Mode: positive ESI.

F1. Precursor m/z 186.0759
strong (>30%): 85.0290 [C4H5O2+ loss of C4H7NO2] 114.0553 [C5H8NO2+ loss of C3H4O2] 126.0552 [C6H8NO2+ loss of C2H4O2] 186.0760 [C8H12NO4+ (precursor)]
medium (5-30%): 70.0659 [C4H8N+ loss of C4H4O4] 81.0341 [C5H5O+ loss of C3H7NO3] 84.0450 [C4H6NO+ loss of C4H6O3] 84.0814 [C5H10N+ loss of C3H2O4] 98.0605 [C5H8NO+ loss of C3H4O3] 99.0446 [C5H7O2+ loss of C3H5NO2] 127.0399 [C6H7O3+ loss of C2H5NO] 138.0552 [C7H8NO2+ loss of CH4O2] 140.0707 [C7H10NO2+ loss of CH2O2] 140.1434 144.0656 [C6H10NO3+ loss of C2H2O] 145.0497 [C6H9O4+ loss of C2H3N] 146.0240 163.0492 168.0656 [C8H10NO3+ loss of H2O]
weak (<5%): 71.0499 73.0290 80.0501 86.0969 96.0446 97.0290 108.0447 109.0289 [C6H5O2+ loss of C2H7NO2] 112.0759 [C6H10NO+ loss of C2H2O3] 113.0470 116.0709 132.9573 133.9651 140.1068 145.0396 150.9673 162.9678
Which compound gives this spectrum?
The ion is C8H12NO4+. Estimated probability 1.00. tR 15.7 min.

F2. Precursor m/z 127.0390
strong (>30%): 81.0341 [C5H5O+ loss of CH2O2] 109.0287 [C6H5O2+ loss of H2O]
medium (5-30%): 127.0391 [C6H7O3+ (precursor)]
weak (<5%): 71.0498 85.0515
Annotation?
The ion is C6H7O3+. Estimated probability 1.00. tR 15.7 min.

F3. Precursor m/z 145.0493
strong (>30%): 99.0445 [C5H7O2+ loss of CH2O2]
medium (5-30%): 71.0498 [C4H7O+ loss of C2H2O3] 81.0341 [C5H5O+ loss of CH2O2 + H2O] 85.0289 [C4H5O2+ loss of C2H4O2] 122.0194 127.0391 [C6H7O3+ loss of H2O] 145.0495 [C6H9O4+ (precursor)]
weak (<5%): 83.0133 87.0081 97.0080 97.0289 109.0286 121.9665
Which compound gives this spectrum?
The ion is C6H9O4+. Estimated probability 1.00. tR 16.0 min.

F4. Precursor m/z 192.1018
strong (>30%): 146.0964 [C10H12N+ loss of CH2O2] 148.0590 162.0549 [C9H8NO2+ loss of C2H6] 164.0531 164.0616 192.1015 [C11H14NO2+ (precursor)]
medium (5-30%): 91.0546 [C7H7+ loss of C4H7NO2] 105.0702 [C8H9+ loss of C3H5NO2] 118.0654 [C8H8N+ loss of C3H6O2] 119.0726 120.0815 [C8H10N+ loss of C3H4O2] 128.0191 128.1071 129.0700 [C10H9+ loss of CH5NO2] 146.0255 146.0429 146.0603 [C9H8NO+ loss of C2H6O] 147.0270 147.0550 163.0581 164.1068 [C10H14NO+ loss of CO] 168.9398 174.0914 [C11H12NO+ loss of H2O] 190.0505
weak (<5%): 81.0340 [C5H5O+ loss of C6H9NO] 95.0494 [C6H7O+ loss of C5H7NO] 103.0542 [C8H7+ loss of C3H7NO2] 122.0597 [C7H8NO+ loss of C4H6O] 132.0805 [C9H10N+ loss of C2H4O2] 136.0758 [C8H10NO+ loss of C3H4O] 145.9239 147.0797 150.0547 [C8H8NO2+ loss of C3H6] 150.0910 [C9H12NO+ loss of C2H2O] 150.9508 163.0476
What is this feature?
The ion is C11H14NO2+. Estimated probability 0.99. tR 16.0 min.

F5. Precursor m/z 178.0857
strong (>30%): 105.0704 [C8H9+ loss of C2H3NO2] 132.0809 [C9H10N+ loss of CH2O2] 160.0755 [C10H10NO+ loss of H2O] 178.0856 [C10H12NO2+ (precursor)]
medium (5-30%): 79.0546 [C6H7+ loss of C4H5NO2] 81.0339 [C5H5O+ loss of C5H7NO] 81.0705 [C6H9+ loss of C4H3NO2] 86.0604 [C4H8NO+ loss of C6H4O] 86.0971 88.0216 91.0547 [C7H7+ loss of C3H5NO2] 93.0705 [C7H9+ loss of C3H3NO2] 95.0494 [C6H7O+ loss of C4H5NO] 107.0857 [C8H11+ loss of C2HNO2] 108.0807 [C7H10N+ loss of C3H2O2] 114.0916 115.0542 [C9H7+ loss of CH5NO2] 117.0575 [C8H7N+•] 119.0489 [C8H7O+ loss of C2H5NO] 120.0804 [C8H10N+ loss of C2H2O2] 122.0605 [C7H8NO+ loss of C3H4O] 130.0649 [C9H8N+ loss of CH4O2] 132.0109 132.0440 [C8H6NO+ loss of C2H6O] 132.1016 133.0646 [C9H9O+ loss of CH3NO] 133.1013 136.0389 [C7H6NO2+ loss of C3H6] 136.0752 [C8H10NO+ loss of C2H2O] 146.0315 150.0539 150.0911 [C9H12NO+ loss of CO] 154.0493 154.9353 161.0958 172.9524
Annotation?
The ion is C10H12NO2+. Estimated probability 1.00. tR 15.8 min.

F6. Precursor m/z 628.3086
strong (>30%): 70.0658 [C4H8N+] 183.1492 [C10H19N2O+] 211.1441 [C11H19N2O2+] 275.1137
medium (5-30%): 116.0709 [C5H10NO2+] 180.0404 [C7H6N3O3+] 208.0353 [C8H6N3O4+] 219.0514 [C9H7N4O3+] 231.1239 303.1086 326.2072 [C16H28N3O4+] 400.1614 [C19H22N5O5+]
weak (<5%): 86.0969 [C5H12N+] 164.0453 175.0618 207.0513 229.1543 257.1033 372.1675 513.2436
Annotation?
Ion C30H42N7O8+, likely [M+H]+ of C30H41N7O8; structure open. Estimated probability 0.98. tR 15.6 min.

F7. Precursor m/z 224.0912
strong (>30%): 132.0809 [C9H10N+ loss of C2H4O4] 178.0862 [C10H12NO2+ loss of CH2O2]
medium (5-30%): 105.0703 [C8H9+ loss of C3H5NO4] 120.0446 [C7H6NO+ loss of C4H8O3] 132.9590 137.9641 150.0918 [C9H12NO+ loss of C2H2O3] 155.9746 177.9565 178.0508 [C9H8NO3+ loss of C2H6O] 196.0354 196.0966 [C10H14NO3+ loss of CO] 200.9719 224.0890
weak (<5%): 79.0549 81.0340 [C5H5O+ loss of C6H9NO3] 102.9485 103.0548 111.0442 113.9640 114.0664 114.9484 117.0571 119.0733 122.0602 130.0655 [C9H8N+ loss of C2H6O4] 156.9824 159.9456 159.9693 168.0289 173.0118 174.9941 178.0323 178.1214 201.0049 206.0806
Annotation?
Ion C11H14NO4+, likely [M+H]+ of C11H13NO4; structure open. Estimated probability 0.91. tR 15.8 min.
Candidates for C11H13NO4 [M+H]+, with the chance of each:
- 2-(carboxymethylamino)-3-phenylpropanoic acid, O=C(O)CNC(Cc1ccccc1)C(=O)O, p=0.24
- none of these, p=0.76

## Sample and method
Organism or sample type: Streptomyces cattleya
Instrument: Q Exactive
Genotype: wild type
Medium: R5A
Extract: methanol
Data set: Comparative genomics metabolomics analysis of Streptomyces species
